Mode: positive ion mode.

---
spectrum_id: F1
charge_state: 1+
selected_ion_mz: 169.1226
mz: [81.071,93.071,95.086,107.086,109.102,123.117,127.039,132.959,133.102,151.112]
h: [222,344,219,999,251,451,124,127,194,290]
label: ["C6H9+ (loss of C4H8O2)","C7H9+ (loss of C3H8O2)","C7H11+ (loss of C3H6O2)","C8H11+ (loss of C2H6O2)","C8H13+ (loss of C2H4O2)","C9H15+ (loss of CH2O2)",null,null,"C10H13+ (loss of 2 H2O)","C10H15O+ (loss of H2O)"]
ID: C10H17O2+; most likely C10H16O2 as [M+H]+. No structure assigned. Estimated probability 0.98. Elutes at 1.4 min.

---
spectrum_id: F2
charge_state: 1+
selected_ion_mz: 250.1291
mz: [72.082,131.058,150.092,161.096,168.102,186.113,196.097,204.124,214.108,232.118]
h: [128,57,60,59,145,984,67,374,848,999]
label: ["C4H10N+ (loss of C6H10O6)",null,"C9H12NO+ (loss of CH8O5)",null,"C9H14NO2+ (loss of CH6O4)","C9H16NO3+ (loss of CH2O2 + H2O)","C10H14NO3+ (loss of 3 H2O)","C9H18NO4+ (loss of CH2O2)","C10H16NO4+ (loss of 2 H2O)","C10H18NO5+ (loss of H2O)"]
ID: C10H20NO6+; most likely C10H19NO6 as [M+H]+. No structure assigned. Estimated probability 0.98. Elutes at 1.3 min.
Candidates for C10H19NO6 [M+H]+, with the chance of each: CC(C)C(NCC1(O)OCC(O)C1O)C(=O)O (in silico), p=0.14 | CC(C)C(NCC(=O)C(O)C(O)CO)C(=O)O, p=0.13 | O=C(O)CCCCNCC1(O)OCC(O)C1O, p=0.04 | none of these, p=0.69

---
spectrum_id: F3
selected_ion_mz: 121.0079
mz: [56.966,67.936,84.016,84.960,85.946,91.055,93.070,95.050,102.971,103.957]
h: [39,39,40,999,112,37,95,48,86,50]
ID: Unknown. Elutes at 1.7 min.

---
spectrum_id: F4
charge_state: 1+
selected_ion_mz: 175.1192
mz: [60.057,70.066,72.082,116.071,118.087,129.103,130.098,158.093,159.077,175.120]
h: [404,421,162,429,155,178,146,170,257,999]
label: [null,"C4H8N+ (loss of C2H7N3O2)","C4H10N+ (loss of C2H5N3O2)","C5H10NO2+ (loss of CH5N3)",null,null,"C5H12N3O+ (loss of CH3NO)","C6H12N3O2+ (loss of NH3)",null,"C6H15N4O2+ (precursor)"]
ID: C6H14N4O2, [M+H]+: Arginine or an isomer (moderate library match). N=C(N)NCCCC(N)C(=O)O. Compound class: Organic acids and derivatives > Carboxylic acids and derivatives. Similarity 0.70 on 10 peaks. Elutes at 1.5 min.

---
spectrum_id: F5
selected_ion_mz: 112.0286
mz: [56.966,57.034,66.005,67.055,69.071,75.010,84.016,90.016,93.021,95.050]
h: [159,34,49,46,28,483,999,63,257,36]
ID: Not annotated. Elutes at 0.6 min.

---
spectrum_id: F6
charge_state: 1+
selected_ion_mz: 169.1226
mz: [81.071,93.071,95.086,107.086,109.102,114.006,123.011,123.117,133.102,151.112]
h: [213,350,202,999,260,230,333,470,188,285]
label: ["C6H9+ (loss of C4H8O2)","C7H9+ (loss of C3H8O2)","C7H11+ (loss of C3H6O2)","C8H11+ (loss of C2H6O2)","C8H13+ (loss of C2H4O2)",null,null,"C9H15+ (loss of CH2O2)","C10H13+ (loss of 2 H2O)","C10H15O+ (loss of H2O)"]
ID: C10H17O2+; most likely C10H16O2 as [M+H]+. No structure assigned. Estimated probability 0.95. Elutes at 0.3 min.

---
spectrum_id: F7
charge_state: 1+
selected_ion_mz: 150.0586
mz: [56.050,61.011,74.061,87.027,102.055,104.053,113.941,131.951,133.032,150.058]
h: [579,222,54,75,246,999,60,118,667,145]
label: ["C3H6N+ (loss of C2H6O2S)","C2H5S+ (loss of C3H7NO2)","C3H8NO+ (loss of C2H4OS)","C4H7S+ (loss of CH5NO2)","C4H8NO2+ (loss of CH4S)","C4H10NS+ (loss of CH2O2)",null,null,"C5H9O2S+ (loss of NH3)","C5H12NO2S+ (precursor)"]
ID: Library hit: Methionine; C5H11NO2S; [M+H]+; CSCCC(N)C(=O)O. Class: Carboxylic acids and derivatives. Elutes at 1.1 min.

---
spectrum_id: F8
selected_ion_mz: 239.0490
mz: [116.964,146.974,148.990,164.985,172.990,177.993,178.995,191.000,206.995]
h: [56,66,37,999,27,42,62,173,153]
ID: Not annotated. Elutes at 0.2 min.

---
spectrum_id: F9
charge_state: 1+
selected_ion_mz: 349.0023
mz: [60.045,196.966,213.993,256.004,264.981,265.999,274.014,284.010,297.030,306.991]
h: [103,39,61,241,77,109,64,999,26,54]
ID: Not annotated. Elutes at 0.7 min.

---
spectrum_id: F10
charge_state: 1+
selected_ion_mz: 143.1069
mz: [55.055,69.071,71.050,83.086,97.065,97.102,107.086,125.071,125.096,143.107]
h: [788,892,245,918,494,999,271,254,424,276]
label: ["C4H7+ (loss of C4H8O2)","C5H9+ (loss of C3H6O2)","C4H7O+ (loss of C4H8O)","C6H11+ (loss of C2H4O2)","C6H9O+ (loss of C2H6O)","C7H13+ (loss of CH2O2)","C8H11+ (loss of 2 H2O)",null,"C8H13O+ (loss of H2O)","C8H15O2+ (precursor)"]
ID: C8H15O2+; most likely C8H14O2 as [M+H]+. No structure assigned. Estimated probability 0.84. Elutes at 0.5 min.

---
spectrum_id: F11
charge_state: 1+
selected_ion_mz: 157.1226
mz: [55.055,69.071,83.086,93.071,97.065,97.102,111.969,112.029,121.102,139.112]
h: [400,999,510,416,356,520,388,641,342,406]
label: ["C4H7+ (loss of C5H10O2)","C5H9+ (loss of C4H8O2)","C6H11+ (loss of C3H6O2)","C7H9+ (loss of C2H8O2)","C6H9O+ (loss of C3H8O)","C7H13+ (loss of C2H4O2)",null,null,"C9H13+ (loss of 2 H2O)","C9H15O+ (loss of H2O)"]
ID: C9H17O2+; most likely C9H16O2 as [M+H]+. No structure assigned. Estimated probability 0.99. Elutes at 1.3 min.
Candidates for C9H16O2 [M+H]+, with the chance of each: Hept-trans-2-en-1-yl acetate, CCCCC=CCOC(C)=O, p=0.06 | hex-2-en-1-yl propanoate, CCCC=CCOC(=O)CC, p=0.05 | Delta-nonalactone, CCCCC1CCCC(=O)O1, p=0.05 | Allyl hexanoate, C=CCOC(=O)CCCCC, p=0.03 | none of these, p=0.81

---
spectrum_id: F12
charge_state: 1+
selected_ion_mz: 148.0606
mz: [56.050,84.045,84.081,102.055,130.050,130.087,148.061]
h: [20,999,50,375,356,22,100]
label: ["C3H6N+ (loss of C2H4O4)","C4H6NO+ (loss of CH2O2 + H2O)",null,"C4H8NO2+ (loss of CH2O2)","C5H8NO3+ (loss of H2O)",null,"C5H10NO4+ (precursor)"]
ID: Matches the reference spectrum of glutamic acid. Formula C5H9NO4, ion [M+H]+, structure C(CC(=O)O)C(N)C(=O)O. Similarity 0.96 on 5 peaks. Elutes at 0.5 min.

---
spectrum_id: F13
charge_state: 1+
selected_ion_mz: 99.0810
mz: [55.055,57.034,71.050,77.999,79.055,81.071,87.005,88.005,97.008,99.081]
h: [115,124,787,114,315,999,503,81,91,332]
label: ["C4H7+ (loss of C2H4O)","C3H5O+ (loss of C3H6)","C4H7O+ (loss of C2H4)",null,null,"C6H9+ (loss of H2O)",null,null,null,"C6H11O+ (precursor)"]
ID: Composition C6H11O+; not identified further. Estimated probability 0.92. Elutes at 1.1 min.

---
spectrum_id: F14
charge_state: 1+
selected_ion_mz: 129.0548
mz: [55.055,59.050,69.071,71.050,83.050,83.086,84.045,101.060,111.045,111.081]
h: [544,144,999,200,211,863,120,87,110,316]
label: ["C4H7+ (loss of C2H2O3)","C3H7O+ (loss of C3H2O2)",null,"C4H7O+ (loss of C2H2O2)","C5H7O+ (loss of CH2O2)",null,null,"C5H9O2+ (loss of CO)","C6H7O2+ (loss of H2O)",null]
ID: Composition C6H9O3+; not identified further. May be an in-source fragment. Estimated probability 0.99. Elutes at 1.4 min.

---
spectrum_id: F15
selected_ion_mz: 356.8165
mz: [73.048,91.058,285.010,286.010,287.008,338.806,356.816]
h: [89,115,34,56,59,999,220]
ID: No confident match or formula. Elutes at 0.4 min.

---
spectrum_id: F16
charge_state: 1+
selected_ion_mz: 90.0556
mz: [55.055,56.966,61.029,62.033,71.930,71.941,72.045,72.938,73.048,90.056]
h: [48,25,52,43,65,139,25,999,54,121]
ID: No annotation. Elutes at 0.3 min.

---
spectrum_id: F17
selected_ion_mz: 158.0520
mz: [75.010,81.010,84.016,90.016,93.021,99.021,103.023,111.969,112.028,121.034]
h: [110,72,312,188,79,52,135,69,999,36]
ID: Unassigned. Elutes at 0.4 min.

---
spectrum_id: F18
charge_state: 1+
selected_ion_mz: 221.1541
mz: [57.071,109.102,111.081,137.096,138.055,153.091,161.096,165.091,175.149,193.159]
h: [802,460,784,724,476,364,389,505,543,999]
label: ["C4H9+ (loss of C10H12O2)","C8H13+ (loss of C6H8O2)","C7H11O+ (loss of C7H10O)","C9H13O+ (loss of C5H8O)",null,"C9H13O2+ (loss of C5H8)","C11H13O+ (loss of C3H8O)","C10H13O2+ (loss of C4H8)","C13H19+ (loss of CH2O2)","C13H21O+ (loss of CO)"]
ID: Composition C14H21O2+; not identified further. Estimated probability 1.00. Elutes at 0.5 min.

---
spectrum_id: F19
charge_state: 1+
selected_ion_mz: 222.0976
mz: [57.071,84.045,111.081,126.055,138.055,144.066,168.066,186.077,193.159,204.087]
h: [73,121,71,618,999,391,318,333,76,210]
label: [null,"C4H6NO+ (loss of C4H10O5)",null,"C6H8NO2+ (loss of C2H8O4)","C7H8NO2+ (loss of CH8O4)","C6H10NO3+ (loss of C2H6O3)","C8H10NO3+ (loss of 3 H2O)","C8H12NO4+ (loss of 2 H2O)",null,"C8H14NO5+ (loss of H2O)"]
ID: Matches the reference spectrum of N-acetylglucosamine. Formula C8H15NO6, ion [M+H]+, structure CC(=O)NC1C(O)OC(CO)C(O)C1O. Alternative with the same formula: N-Acetyl-D-Mannosamine (CC(O)=NC(C=O)C(O)C(O)C(O)CO). Elutes at 0.4 min.

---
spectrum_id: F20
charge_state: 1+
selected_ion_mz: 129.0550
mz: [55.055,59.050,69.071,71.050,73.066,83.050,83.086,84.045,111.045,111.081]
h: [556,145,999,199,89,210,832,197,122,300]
label: ["C4H7+ (loss of C2H2O3)","C3H7O+ (loss of C3H2O2)",null,"C4H7O+ (loss of C2H2O2)","C4H9O+ (loss of C2O2)","C5H7O+ (loss of CH2O2)",null,null,"C6H7O2+ (loss of H2O)",null]
ID: Composition C6H9O3+; not identified further. Estimated probability 0.99. Elutes at 0.6 min.

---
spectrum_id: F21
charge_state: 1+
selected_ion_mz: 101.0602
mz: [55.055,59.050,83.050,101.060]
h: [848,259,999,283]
label: ["C4H7+ (loss of CH2O2)","C3H7O+ (loss of C2H2O)","C5H7O+ (loss of H2O)","C5H9O2+ (precursor)"]
ID: Composition C5H9O2+; not identified further. Likely class: Lactones. Estimated probability 1.00. Elutes at 1.6 min.

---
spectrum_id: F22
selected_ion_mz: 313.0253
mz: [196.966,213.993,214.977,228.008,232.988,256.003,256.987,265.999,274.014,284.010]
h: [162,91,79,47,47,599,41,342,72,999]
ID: No confident match or formula. Elutes at 0.7 min.

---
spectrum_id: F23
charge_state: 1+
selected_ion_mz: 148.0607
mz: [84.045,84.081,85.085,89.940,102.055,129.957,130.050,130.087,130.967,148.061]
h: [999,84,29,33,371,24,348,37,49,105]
label: ["C4H6NO+ (loss of CH2O2 + H2O)",null,null,null,"C4H8NO2+ (loss of CH2O2)",null,"C5H8NO3+ (loss of H2O)",null,null,"C5H10NO4+ (precursor)"]
ID: [M+H]+ of glutamic acid (C5H9NO4); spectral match. NC(CCC(=O)O)C(=O)O Regioisomers cannot be ruled out by MS2. Belongs to Organic acids and derivatives > Carboxylic acids and derivatives. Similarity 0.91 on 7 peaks. Elutes at 1.1 min.

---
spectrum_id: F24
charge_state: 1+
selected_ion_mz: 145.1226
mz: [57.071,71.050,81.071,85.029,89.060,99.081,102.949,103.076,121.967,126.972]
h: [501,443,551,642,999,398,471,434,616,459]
label: ["C4H9+ (loss of C4H8O2)","C4H7O+ (loss of C4H10O)","C6H9+ (loss of C2H8O2)",null,null,"C6H11O+ (loss of C2H6O)",null,"C5H11O2+ (loss of C3H6)",null,null]
ID: Composition C8H17O2+; not identified further. Estimated probability 1.00. Elutes at 0.7 min.

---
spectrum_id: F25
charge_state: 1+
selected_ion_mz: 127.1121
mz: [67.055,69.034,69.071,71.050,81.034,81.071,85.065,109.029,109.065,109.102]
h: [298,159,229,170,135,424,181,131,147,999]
label: ["C5H7+ (loss of C3H8O)","C4H5O+ (loss of C4H10)","C5H9+ (loss of C3H6O)","C4H7O+ (loss of C4H8)",null,"C6H9+ (loss of C2H6O)","C5H9O+ (loss of C3H6)",null,null,"C8H13+ (loss of H2O)"]
ID: C8H15O+; most likely C8H14O as [M+H]+. No structure assigned. Estimated probability 0.87. Elutes at 0.2 min.

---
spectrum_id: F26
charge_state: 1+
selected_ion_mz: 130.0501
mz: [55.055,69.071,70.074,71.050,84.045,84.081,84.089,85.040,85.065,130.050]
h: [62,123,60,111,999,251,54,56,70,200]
label: ["C4H7+ (loss of CHNO3)",null,null,"C4H7O+ (loss of CHNO2)","C4H6NO+ (loss of CH2O2)",null,null,null,null,"C5H8NO3+ (precursor)"]
ID: Composition C5H8NO3+; not identified further. Estimated probability 0.92. Elutes at 0.6 min.
Candidates, with the chance of each: Pyroglutamic acid, O=C1CCC(C(=O)O)N1 as [M+H]+, p=0.22 | glutamic acid, NC(CCC(=O)O)C(=O)O as [M+H-H2O]+, p=0.16 | 4-hydroxy-2,3-dihydro-1H-pyrrole-2-carboxylic acid, O=C(O)C1CC(O)=CN1 as [M+H]+, p=0.06 | none of these, p=0.56

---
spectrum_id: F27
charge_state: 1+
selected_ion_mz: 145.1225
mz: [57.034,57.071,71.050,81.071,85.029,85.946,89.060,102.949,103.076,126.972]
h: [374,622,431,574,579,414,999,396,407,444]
label: ["C3H5O+ (loss of C5H12O)","C4H9+ (loss of C4H8O2)","C4H7O+ (loss of C4H10O)","C6H9+ (loss of C2H8O2)",null,null,null,null,"C5H11O2+ (loss of C3H6)",null]
ID: Composition C8H17O2+; not identified further. Estimated probability 1.00. Elutes at 1.5 min.

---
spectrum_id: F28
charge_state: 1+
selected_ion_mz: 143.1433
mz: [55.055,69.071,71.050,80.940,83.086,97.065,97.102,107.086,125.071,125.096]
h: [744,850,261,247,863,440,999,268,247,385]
label: ["C4H7+ (loss of C5H12O)","C5H9+ (loss of C4H10O)","C4H7O+ (loss of C5H12)",null,"C6H11+ (loss of C3H8O)",null,"C7H13+ (loss of C2H6O)",null,null,null]
ID: C9H19O+; most likely C9H18O as [M+H]+. No structure assigned. Estimated probability 0.99. Elutes at 0.6 min.

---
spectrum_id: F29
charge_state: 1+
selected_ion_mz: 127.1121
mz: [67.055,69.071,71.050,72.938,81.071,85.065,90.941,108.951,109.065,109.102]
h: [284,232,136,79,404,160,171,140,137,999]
label: ["C5H7+ (loss of C3H8O)","C5H9+ (loss of C3H6O)","C4H7O+ (loss of C4H8)",null,"C6H9+ (loss of C2H6O)","C5H9O+ (loss of C3H6)",null,null,null,"C8H13+ (loss of H2O)"]
ID: Composition C8H15O+; not identified further. Estimated probability 1.00. Elutes at 1.5 min.

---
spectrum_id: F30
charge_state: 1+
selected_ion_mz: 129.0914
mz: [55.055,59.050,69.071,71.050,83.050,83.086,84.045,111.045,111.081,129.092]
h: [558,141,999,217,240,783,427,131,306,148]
label: ["C4H7+ (loss of C3H6O2)","C3H7O+ (loss of C4H6O)","C5H9+ (loss of C2H4O2)","C4H7O+ (loss of C3H6O)","C5H7O+ (loss of C2H6O)","C6H11+ (loss of CH2O2)",null,null,"C7H11O+ (loss of H2O)","C7H13O2+ (precursor)"]
ID: C7H13O2+; most likely C7H12O2 as [M+H]+. No structure assigned. Estimated probability 0.91. Elutes at 0.5 min.

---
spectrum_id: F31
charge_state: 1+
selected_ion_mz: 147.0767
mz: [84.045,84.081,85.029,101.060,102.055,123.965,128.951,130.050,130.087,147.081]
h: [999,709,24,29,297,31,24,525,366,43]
label: ["C4H6NO+ (loss of CH5NO2)",null,null,null,"C4H8NO2+ (loss of CH3NO)",null,null,"C5H8NO3+ (loss of NH3)",null,null]
ID: C5H10N2O3, seen as [M+H]+; assigned to Glutamine, NC(=O)CCC(N)C(=O)O. Estimated probability 0.92. Elutes at 0.6 min.
Candidates for C5H10N2O3 [M+H]+, with the chance of each: Glutamine, NC(=O)CCC(N)C(=O)O, p=0.92 | none of these, p=0.08

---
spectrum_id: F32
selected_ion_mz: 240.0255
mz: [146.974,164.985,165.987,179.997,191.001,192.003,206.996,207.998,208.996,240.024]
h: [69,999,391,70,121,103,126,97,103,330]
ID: Unassigned. Elutes at 0.2 min.

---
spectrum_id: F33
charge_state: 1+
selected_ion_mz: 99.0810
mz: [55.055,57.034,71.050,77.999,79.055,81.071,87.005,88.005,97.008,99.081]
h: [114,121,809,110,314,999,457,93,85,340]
label: ["C4H7+ (loss of C2H4O)","C3H5O+ (loss of C3H6)","C4H7O+ (loss of C2H4)",null,null,"C6H9+ (loss of H2O)",null,null,null,"C6H11O+ (precursor)"]
ID: Composition C6H11O+; not identified further. Estimated probability 0.92. Elutes at 2.0 min.

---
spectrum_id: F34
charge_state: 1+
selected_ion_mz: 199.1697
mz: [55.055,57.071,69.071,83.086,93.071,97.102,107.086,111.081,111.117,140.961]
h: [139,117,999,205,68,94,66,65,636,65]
label: ["C4H7+ (loss of C8H16O2)","C4H9+ (loss of C8H14O2)","C5H9+ (loss of C7H14O2)","C6H11+ (loss of C6H12O2)","C7H9+ (loss of C5H14O2)","C7H13+ (loss of C5H10O2)","C8H11+ (loss of C4H12O2)","C7H11O+ (loss of C5H12O)","C8H15+ (loss of C4H8O2)",null]
ID: Composition C12H23O2+; not identified further. Estimated probability 1.00. Elutes at 0.8 min.

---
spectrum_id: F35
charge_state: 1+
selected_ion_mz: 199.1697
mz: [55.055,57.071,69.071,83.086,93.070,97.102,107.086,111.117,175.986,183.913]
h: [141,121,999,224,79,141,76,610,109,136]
label: ["C4H7+ (loss of C8H16O2)","C4H9+ (loss of C8H14O2)","C5H9+ (loss of C7H14O2)","C6H11+ (loss of C6H12O2)","C7H9+ (loss of C5H14O2)","C7H13+ (loss of C5H10O2)","C8H11+ (loss of C4H12O2)","C8H15+ (loss of C4H8O2)",null,null]
ID: Composition C12H23O2+; not identified further. Estimated probability 1.00. Elutes at 1.7 min.

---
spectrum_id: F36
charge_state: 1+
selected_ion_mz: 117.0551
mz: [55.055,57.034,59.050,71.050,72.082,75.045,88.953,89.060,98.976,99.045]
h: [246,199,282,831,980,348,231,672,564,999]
label: ["C4H7+ (loss of CH2O3)","C3H5O+ (loss of C2H4O2)","C3H7O+ (loss of C2H2O2)","C4H7O+ (loss of CH2O2)",null,"C3H7O2+ (loss of C2H2O)",null,"C4H9O2+ (loss of CO)",null,"C5H7O2+ (loss of H2O)"]
ID: C5H9O3+; most likely C5H8O3 as [M+H]+. No structure assigned. Estimated probability 0.94. Elutes at 1.7 min.
Candidates for C5H8O3 [M+H]+, with the chance of each: Levulinic acid, CC(=O)CCC(=O)O, p=0.13 | 5-hydroxypentane-2,3-dione, CC(=O)C(=O)CCO, p=0.03 | none of these, p=0.84

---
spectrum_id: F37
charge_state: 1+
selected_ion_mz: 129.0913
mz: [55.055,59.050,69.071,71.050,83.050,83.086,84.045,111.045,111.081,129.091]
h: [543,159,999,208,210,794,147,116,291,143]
label: ["C4H7+ (loss of C3H6O2)","C3H7O+ (loss of C4H6O)","C5H9+ (loss of C2H4O2)","C4H7O+ (loss of C3H6O)","C5H7O+ (loss of C2H6O)","C6H11+ (loss of CH2O2)",null,null,"C7H11O+ (loss of H2O)","C7H13O2+ (precursor)"]
ID: C7H13O2+; most likely C7H12O2 as [M+H]+. No structure assigned. Estimated probability 0.90. Elutes at 1.5 min.

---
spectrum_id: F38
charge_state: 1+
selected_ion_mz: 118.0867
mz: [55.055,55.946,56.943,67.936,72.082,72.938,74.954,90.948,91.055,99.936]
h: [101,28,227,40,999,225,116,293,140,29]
label: ["C4H7+ (loss of CH5NO2)",null,null,null,"C4H10N+ (loss of CH2O2)",null,null,null,null,null]
ID: Composition C5H12NO2+; not identified further. May be an in-source fragment. Estimated probability 0.97. Elutes at 1.3 min.

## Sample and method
Sample origin: Mus musculus
Mass spectrometer: Q-Exactive
Preparation in this study: Fecal samples; nanoLC (EASY nLC-1000) with C18 pre-column and 15 cm self-packed column, 0.1% formic acid/80% acetonitrile gradient; Q-Exactive, data-dependent Top 10, HCD NCE 30.
Study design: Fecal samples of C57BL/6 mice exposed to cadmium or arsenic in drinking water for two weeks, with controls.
Material: feces
Time: 2 weeks exposure
Medium: drinking water
Method: nanoLC Q-Exactive positive DDA
Strain: C57BL/6
Dataset: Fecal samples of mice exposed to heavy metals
Keywords: C57BL/6, heavy metal exposure, gut microbiome, gut metabolites
